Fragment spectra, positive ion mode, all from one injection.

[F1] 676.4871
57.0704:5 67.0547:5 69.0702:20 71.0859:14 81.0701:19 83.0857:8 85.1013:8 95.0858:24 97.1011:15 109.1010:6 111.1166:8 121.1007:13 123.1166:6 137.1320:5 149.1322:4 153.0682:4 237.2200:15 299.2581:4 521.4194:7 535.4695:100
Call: phosphatidylethanolamine; PE 31:1; C36H70NO8P; [M+H]+. Only the total of carbons and double bonds is known. Observed at 912 s.
Annotated peaks: 57.0704: C4H9+; 67.0547: C5H7+; 69.0702: C5H9+; 71.0859: C5H11+; 81.0701: C6H9+; 83.0857: C6H11+; 85.1013: C6H13+; 95.0858: C7H11+; 97.1011: C7H13+; 109.1010: C8H13+; 111.1166: C8H15+; 121.1007: C9H13+; 123.1166: C9H15+; 137.1320: C10H17+; 149.1322: C11H17+; 153.0682: C5H14O3P+; 237.2200: C16H29O+; 299.2581: C18H35O3+; 521.4194: C32H57O5+; 535.4695: C34H63O4+

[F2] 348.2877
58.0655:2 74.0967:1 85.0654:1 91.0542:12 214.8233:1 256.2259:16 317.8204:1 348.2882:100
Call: Ion formula C22H38NO2+; adduct and structure open. Class: Benzene and substituted derivatives. Observed at 916 s.
Annotated peaks: 58.0655: C3H8N+; 74.0967: C4H12N+; 85.0654: C5H9O+; 91.0542: C7H7+; 256.2259: C15H30NO2+ (C7H8 lost); 348.2882: precursor

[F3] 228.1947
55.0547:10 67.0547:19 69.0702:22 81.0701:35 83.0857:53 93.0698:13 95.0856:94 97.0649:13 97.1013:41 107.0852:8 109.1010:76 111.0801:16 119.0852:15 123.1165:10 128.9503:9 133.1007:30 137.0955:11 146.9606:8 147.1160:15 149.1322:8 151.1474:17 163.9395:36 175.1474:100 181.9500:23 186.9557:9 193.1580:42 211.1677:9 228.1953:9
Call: Ion formula C13H26NO2+; adduct and structure open. Observed at 923 s.
Annotated peaks: 55.0547: C4H7+; 67.0547: C5H7+; 69.0702: C5H9+; 81.0701: C6H9+; 83.0857: C6H11+; 93.0698: C7H9+; 95.0856: C7H11+; 97.0649: C6H9O+; 97.1013: C7H13+; 107.0852: C8H11+; 109.1010: C8H13+; 111.0801: C7H11O+; 119.0852: C9H11+; 123.1165: C9H15+; 133.1007: C10H13+ (C3H13NO2 lost); 147.1160: C11H15+ (C2H11NO2 lost); 149.1322: C11H17+ (C2H9NO2 lost); 151.1474: C11H19+ (C2H7NO2 lost); 175.1474: C13H19+ (2 H2O + NH3 lost); 193.1580: C13H21O+ (H2O + NH3 lost); 228.1953: precursor

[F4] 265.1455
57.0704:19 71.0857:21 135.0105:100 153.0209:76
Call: Likely formula C12H24O4S ([M+H]+, ion C12H25O4S+). Observed at 931 s.
Annotated peaks: 57.0704: C4H9+; 71.0857: C5H11+; 135.0105: C4H7O3S+; 153.0209: C4H9O4S+

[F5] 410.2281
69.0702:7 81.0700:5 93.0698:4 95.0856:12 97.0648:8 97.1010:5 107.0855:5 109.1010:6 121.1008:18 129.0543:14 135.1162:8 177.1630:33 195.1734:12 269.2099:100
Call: Lipid: LPE 13:1 (C18H36NO7P, [M+H]+). Double-bond position and branching are not determined. Observed at 932 s.
Annotated peaks: 69.0702: C5H9+; 81.0700: C6H9+; 93.0698: C7H9+; 95.0856: C7H11+; 97.0648: C6H9O+; 97.1010: C7H13+; 107.0855: C8H11+; 109.1010: C8H13+; 121.1008: C9H13+; 129.0543: C6H9O3+; 135.1162: C10H15+; 177.1630: C13H21+; 195.1734: C13H23O+; 269.2099: C16H29O3+

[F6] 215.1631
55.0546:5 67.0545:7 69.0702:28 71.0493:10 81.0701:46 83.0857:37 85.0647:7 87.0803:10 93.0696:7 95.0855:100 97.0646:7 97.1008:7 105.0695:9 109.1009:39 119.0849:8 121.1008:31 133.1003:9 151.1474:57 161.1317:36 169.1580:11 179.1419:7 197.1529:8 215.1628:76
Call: Level 3: related to the [M+H-H2O]+ ion of Dodecanedioic acid, O=C(O)CCCCCCCCCCC(=O)O, with +H2 (+2.0157 Da). That gives C12H23O3+. Likely change: two more hydrogens (a reduced form). The formula is firmer than the structure. Observed at 933 s.
Annotated peaks: 55.0546: C4H7+; 67.0545: C5H7+; 69.0702: C5H9+; 71.0493: C4H7O+; 81.0701: C6H9+; 83.0857: C6H11+; 85.0647: C5H9O+; 87.0803: C5H11O+; 93.0696: C7H9+; 95.0855: C7H11+; 97.0646: C6H9O+; 97.1008: C7H13+; 105.0695: C8H9+; 109.1009: C8H13+; 119.0849: C9H11+ (C3H12O3 lost); 121.1008: C9H13+ (C3H10O3 lost); 133.1003: C10H13+ (C2H10O3 lost); 151.1474: C11H19+ (CH2O2 + H2O lost); 161.1317: C12H17+ (3 H2O lost); 169.1580: C11H21O+ (CH2O2 lost); 215.1628: precursor

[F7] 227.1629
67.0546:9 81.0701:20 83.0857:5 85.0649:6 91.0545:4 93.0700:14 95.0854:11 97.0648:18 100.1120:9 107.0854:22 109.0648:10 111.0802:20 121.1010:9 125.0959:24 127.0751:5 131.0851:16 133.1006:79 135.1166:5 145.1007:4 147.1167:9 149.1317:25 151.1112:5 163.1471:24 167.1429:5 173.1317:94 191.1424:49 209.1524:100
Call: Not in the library, but it fragments like 7-methylidene-10-oxo-4-propan-2-ylundec-5-enoic acid (C=C(C=CC(CCC(=O)O)C(C)C)CCC(C)=O) offset by -26.0157 = -C2H2. So [M+H]+ of C13H22O3. Treat the relationship as a lead only. Observed at 934 s.
Annotated peaks: 67.0546: C5H7+; 81.0701: C6H9+; 83.0857: C6H11+; 85.0649: C5H9O+; 93.0700: C7H9+; 95.0854: C7H11+; 97.0648: C6H9O+; 107.0854: C8H11+; 109.0648: C7H9O+; 111.0802: C7H11O+; 121.1010: C9H13+; 127.0751: C7H11O2+; 131.0851: C10H11+ (C3H12O3 lost); 133.1006: C10H13+ (C3H10O3 lost); 135.1166: C10H15+ (C3H8O3 lost); 147.1167: C11H15+ (C2H8O3 lost); 149.1317: C11H17+ (C2H6O3 lost); 151.1112: C10H15O+ (C3H8O2 lost); 163.1471: C12H19+ (CH2O2 + H2O lost); 167.1429: C11H19O+ (C2H4O2 lost); 173.1317: C13H17+ (3 H2O lost); 191.1424: C13H19O+ (2 H2O lost); 209.1524: C13H21O2+ (H2O lost)

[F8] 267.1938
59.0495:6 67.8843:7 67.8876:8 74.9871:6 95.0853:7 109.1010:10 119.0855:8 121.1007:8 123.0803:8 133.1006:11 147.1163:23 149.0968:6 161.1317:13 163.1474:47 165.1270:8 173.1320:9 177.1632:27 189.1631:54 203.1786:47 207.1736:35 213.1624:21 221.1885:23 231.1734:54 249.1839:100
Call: Ion formula C16H27O3+; adduct and structure open. Observed at 936 s.
Annotated peaks: 59.0495: C3H7O+; 95.0853: C7H11+; 109.1010: C8H13+; 119.0855: C9H11+; 121.1007: C9H13+; 123.0803: C8H11O+; 133.1006: C10H13+; 147.1163: C11H15+; 149.0968: C10H13O+; 161.1317: C12H17+; 163.1474: C12H19+; 165.1270: C11H17O+; 173.1320: C13H17+ (C3H10O3 lost); 177.1632: C13H21+ (C3H6O3 lost); 189.1631: C14H21+ (C2H6O3 lost); 203.1786: C15H23+ (CH2O2 + H2O lost); 207.1736: C14H23O+ (C2H4O2 lost); 213.1624: C16H21+ (3 H2O lost); 231.1734: C16H23O+ (2 H2O lost); 249.1839: C16H25O2+ (H2O lost)

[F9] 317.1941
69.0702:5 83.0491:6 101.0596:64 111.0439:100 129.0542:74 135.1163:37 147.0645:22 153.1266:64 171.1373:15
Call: Likely formula C16H28O6 ([M+H]+, ion C16H29O6+). Observed at 947 s.
Annotated peaks: 69.0702: C5H9+; 83.0491: C5H7O+; 101.0596: C5H9O2+; 111.0439: C6H7O2+; 129.0542: C6H9O3+; 135.1163: C10H15+; 147.0645: C6H11O4+; 153.1266: C10H17O+; 171.1373: C10H19O2+

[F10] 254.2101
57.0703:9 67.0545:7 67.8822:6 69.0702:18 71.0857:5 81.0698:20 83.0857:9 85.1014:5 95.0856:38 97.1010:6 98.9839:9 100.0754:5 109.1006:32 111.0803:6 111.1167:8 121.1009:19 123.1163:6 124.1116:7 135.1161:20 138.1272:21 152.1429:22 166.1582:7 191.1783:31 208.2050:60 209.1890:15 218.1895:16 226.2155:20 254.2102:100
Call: Ion formula C15H28NO2+; adduct and structure open. Observed at 965 s.
Annotated peaks: 57.0703: C4H9+; 67.0545: C5H7+; 69.0702: C5H9+; 71.0857: C5H11+; 81.0698: C6H9+; 83.0857: C6H11+; 85.1014: C6H13+; 95.0856: C7H11+; 97.1010: C7H13+; 100.0754: C5H10NO+; 109.1006: C8H13+; 111.0803: C7H11O+; 111.1167: C8H15+; 121.1009: C9H13+; 123.1163: C9H15+; 124.1116: C8H14N+; 135.1161: C10H15+; 138.1272: C9H16N+; 152.1429: C10H18N+; 166.1582: C11H20N+ (C4H8O2 lost); 191.1783: C14H23+ (CH5NO2 lost); 208.2050: C14H26N+ (CH2O2 lost); 209.1890: C14H25O+ (CH3NO lost); 218.1895: C15H24N+ (2 H2O lost); 226.2155: C14H28NO+ (CO lost); 254.2102: precursor

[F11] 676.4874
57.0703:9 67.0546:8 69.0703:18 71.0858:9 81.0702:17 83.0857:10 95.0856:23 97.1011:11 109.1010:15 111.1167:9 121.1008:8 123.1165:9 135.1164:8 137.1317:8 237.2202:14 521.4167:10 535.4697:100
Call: Level 3: PE 31:1 | C36H70NO8P | [M+H]+. Observed at 966 s.
Annotated peaks: 57.0703: C4H9+; 67.0546: C5H7+; 69.0703: C5H9+; 71.0858: C5H11+; 81.0702: C6H9+; 83.0857: C6H11+; 95.0856: C7H11+; 97.1011: C7H13+; 109.1010: C8H13+; 111.1167: C8H15+; 121.1008: C9H13+; 123.1165: C9H15+; 135.1164: C10H15+; 137.1317: C10H17+; 237.2202: C16H29O+; 535.4697: C34H63O4+

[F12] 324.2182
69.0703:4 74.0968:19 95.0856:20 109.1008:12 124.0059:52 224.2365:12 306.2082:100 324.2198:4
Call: Likely formula C15H33NO4S ([M+H]+, ion C15H34NO4S+). Class: Organic sulfonic acids and derivatives. Observed at 971 s.
Candidates for C15H33NO4S [M+H]+, with the chance of each: CCCCCCCCCCCCC(O)C(N)CS(=O)(=O)O (in silico) 16%; something else 84%
Annotated peaks: 69.0703: C5H9+; 74.0968: C4H12N+; 95.0856: C7H11+; 109.1008: C8H13+; 124.0059: C2H6NO3S+; 224.2365: C15H30N+ (H4O4S lost); 306.2082: C15H32NO3S+ (H2O lost); 324.2198: precursor

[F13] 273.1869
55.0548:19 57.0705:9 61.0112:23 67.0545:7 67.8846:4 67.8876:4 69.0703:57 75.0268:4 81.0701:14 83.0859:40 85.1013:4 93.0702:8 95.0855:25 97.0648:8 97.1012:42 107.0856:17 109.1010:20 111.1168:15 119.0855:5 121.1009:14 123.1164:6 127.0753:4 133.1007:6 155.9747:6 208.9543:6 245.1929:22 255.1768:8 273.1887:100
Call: Precursor ion composition C15H29O2S+; no structure assigned. Observed at 971 s.
Annotated peaks: 55.0548: C4H7+; 57.0705: C4H9+; 61.0112: C2H5S+; 67.0545: C5H7+; 69.0703: C5H9+; 75.0268: C3H7S+; 81.0701: C6H9+; 83.0859: C6H11+; 85.1013: C6H13+; 93.0702: C7H9+; 95.0855: C7H11+; 97.0648: C6H9O+; 97.1012: C7H13+; 107.0856: C8H11+; 109.1010: C8H13+; 111.1168: C8H15+; 119.0855: C9H11+; 121.1009: C9H13+; 123.1164: C9H15+; 127.0753: C7H11O2+; 133.1007: C10H13+; 245.1929: C14H29OS+ (CO lost); 255.1768: C15H27OS+ (H2O lost); 273.1887: precursor

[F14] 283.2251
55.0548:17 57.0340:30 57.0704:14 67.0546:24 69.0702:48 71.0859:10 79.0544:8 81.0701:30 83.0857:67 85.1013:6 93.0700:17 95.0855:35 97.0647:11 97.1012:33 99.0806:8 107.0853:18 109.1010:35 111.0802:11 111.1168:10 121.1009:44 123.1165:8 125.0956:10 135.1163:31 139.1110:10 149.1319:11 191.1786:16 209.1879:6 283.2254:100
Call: Ion formula C17H31O3+; adduct and structure open. Observed at 972 s.
Annotated peaks: 55.0548: C4H7+; 57.0340: C3H5O+; 57.0704: C4H9+; 67.0546: C5H7+; 69.0702: C5H9+; 71.0859: C5H11+; 79.0544: C6H7+; 81.0701: C6H9+; 83.0857: C6H11+; 85.1013: C6H13+; 93.0700: C7H9+; 95.0855: C7H11+; 97.0647: C6H9O+; 97.1012: C7H13+; 99.0806: C6H11O+; 107.0853: C8H11+; 109.1010: C8H13+; 111.0802: C7H11O+; 111.1168: C8H15+; 121.1009: C9H13+; 123.1165: C9H15+; 125.0956: C8H13O+; 135.1163: C10H15+; 139.1110: C9H15O+; 149.1319: C11H17+; 191.1786: C14H23+ (C3H8O3 lost); 283.2254: precursor

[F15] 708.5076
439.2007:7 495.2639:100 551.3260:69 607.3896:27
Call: Not annotated. Observed at 974 s.

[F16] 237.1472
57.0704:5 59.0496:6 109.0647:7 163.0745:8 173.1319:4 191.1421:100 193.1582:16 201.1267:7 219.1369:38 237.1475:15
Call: Likely formula C14H20O3 ([M+H]+, ion C14H21O3+). Observed at 975 s.
Annotated peaks: 57.0704: C4H9+; 59.0496: C3H7O+; 109.0647: C7H9O+; 163.0745: C10H11O2+ (C4H10O lost); 173.1319: C13H17+ (CH2O2 + H2O lost); 191.1421: C13H19O+ (CH2O2 lost); 193.1582: C13H21O+ (CO2 lost); 201.1267: C14H17O+ (2 H2O lost); 219.1369: C14H19O2+ (H2O lost); 237.1475: precursor

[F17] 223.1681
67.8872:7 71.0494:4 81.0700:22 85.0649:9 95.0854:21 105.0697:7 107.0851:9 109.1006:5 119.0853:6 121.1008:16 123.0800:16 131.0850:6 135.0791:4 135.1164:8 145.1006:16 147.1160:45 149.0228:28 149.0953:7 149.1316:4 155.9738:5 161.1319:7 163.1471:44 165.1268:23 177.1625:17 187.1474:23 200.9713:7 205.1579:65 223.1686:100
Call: Ion formula C14H23O2+; adduct and structure open. Observed at 983 s.
Annotated peaks: 71.0494: C4H7O+; 81.0700: C6H9+; 85.0649: C5H9O+; 95.0854: C7H11+; 105.0697: C8H9+; 107.0851: C8H11+; 109.1006: C8H13+; 119.0853: C9H11+; 121.1008: C9H13+; 123.0800: C8H11O+; 135.1164: C10H15+ (C4H8O2 lost); 145.1006: C11H13+ (C3H10O2 lost); 147.1160: C11H15+ (C3H8O2 lost); 149.0953: C10H13O+ (C4H10O lost); 149.1316: C11H17+ (C3H6O2 lost); 161.1319: C12H17+ (C2H6O2 lost); 163.1471: C12H19+ (C2H4O2 lost); 165.1268: C11H17O+ (C3H6O lost); 187.1474: C14H19+ (2 H2O lost); 205.1579: C14H21O+ (H2O lost); 223.1686: precursor

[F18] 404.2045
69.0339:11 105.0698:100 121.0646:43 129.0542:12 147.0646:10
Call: Likely formula C22H26O6 ([M+NH4]+, ion C22H30NO6+). Observed at 987 s.
Candidates for C22H26O6 [M+NH4]+, with the chance of each: Cc1ccc(C2OC3COC(c4ccc(C)cc4)OC3C(C(O)CO)O2)cc1 47%; Cc1ccc(C2OCC(C(O)C(O)C3COC(c4ccc(C)cc4)O3)O2)cc1 9%; Cc1ccccc1C1OC2COC(c3ccccc3C)OC2C(C(O)CO)O1 4%; Cc1ccc(C2OCC(C3OC(c4ccc(C)cc4)OC3C(O)CO)O2)cc1 3%; something else 37%
Annotated peaks: 69.0339: C4H5O+; 105.0698: C8H9+; 121.0646: C8H9O+; 129.0542: C6H9O3+; 147.0646: C6H11O4+

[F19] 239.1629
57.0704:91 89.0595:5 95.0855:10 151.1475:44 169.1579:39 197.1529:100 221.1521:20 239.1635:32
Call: Ion formula C14H23O3+; adduct and structure open. Observed at 988 s.
Annotated peaks: 57.0704: C4H9+; 95.0855: C7H11+; 151.1475: C11H19+ (C3H4O3 lost); 169.1579: C11H21O+ (C3H2O2 lost); 197.1529: C12H21O2+ (C2H2O lost); 239.1635: precursor

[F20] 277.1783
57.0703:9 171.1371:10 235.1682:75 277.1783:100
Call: Ion formula C17H25O3+; adduct and structure open. Observed at 996 s.
Candidates for C17H24O3 [M+H]+, with the chance of each: (2,6-ditert-butyl-4-formylphenyl) acetate, CC(=O)Oc1c(C(C)(C)C)cc(C=O)cc1C(C)(C)C 12%; (2,4-ditert-butyl-6-formylphenyl) acetate, CC(=O)Oc1c(C=O)cc(C(C)(C)C)cc1C(C)(C)C 6%; C=C(C)Cc1c(O)cc(C(C)(C)C)c(OC(C)=O)c1C 5%; something else 77%
Annotated peaks: 57.0703: C4H9+; 171.1371: C10H19O2+; 235.1682: C15H23O2+ (C2H2O lost); 277.1783: precursor

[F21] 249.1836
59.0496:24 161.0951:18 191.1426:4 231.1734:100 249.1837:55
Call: Likely formula C16H24O2 ([M+H]+, ion C16H25O2+). Observed at 1010 s.
Candidates for C16H24O2 [M+H]+, with the chance of each: CC1=C2CC3CC(CO)C(C)C2(CC1=O)C3(C)C 13%; CCCC1CCC2=C(CCC3(C)C2=CCC3O)O1 8%; CC1(C)CCCC2(C)C1=CC(=O)C1(C)OCCC21 4%; something else 75%
Annotated peaks: 59.0496: C3H7O+; 161.0951: C11H13O+ (C5H12O lost); 191.1426: C13H19O+ (C3H6O lost); 231.1734: C16H23O+ (H2O lost); 249.1837: precursor

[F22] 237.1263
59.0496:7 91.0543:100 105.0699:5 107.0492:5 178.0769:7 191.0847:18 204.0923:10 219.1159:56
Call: Ion formula C17H17O+; adduct and structure open. Observed at 1012 s.
Annotated peaks: 59.0496: C3H7O+; 91.0543: C7H7+; 105.0699: C8H9+; 107.0492: C7H7O+; 191.0847: C15H11+ (C2H6O lost); 204.0923: C16H12+•; 219.1159: C17H15+ (H2O lost)

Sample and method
Species: Lutibacter flavus
MS platform: Q Exactive Plus
Preparation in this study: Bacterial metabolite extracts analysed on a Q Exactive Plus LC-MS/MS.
Setting: Wadden Sea isolate
Material: bacterial metabolite extract
Data set: microbeMASST submission MPI Bremen
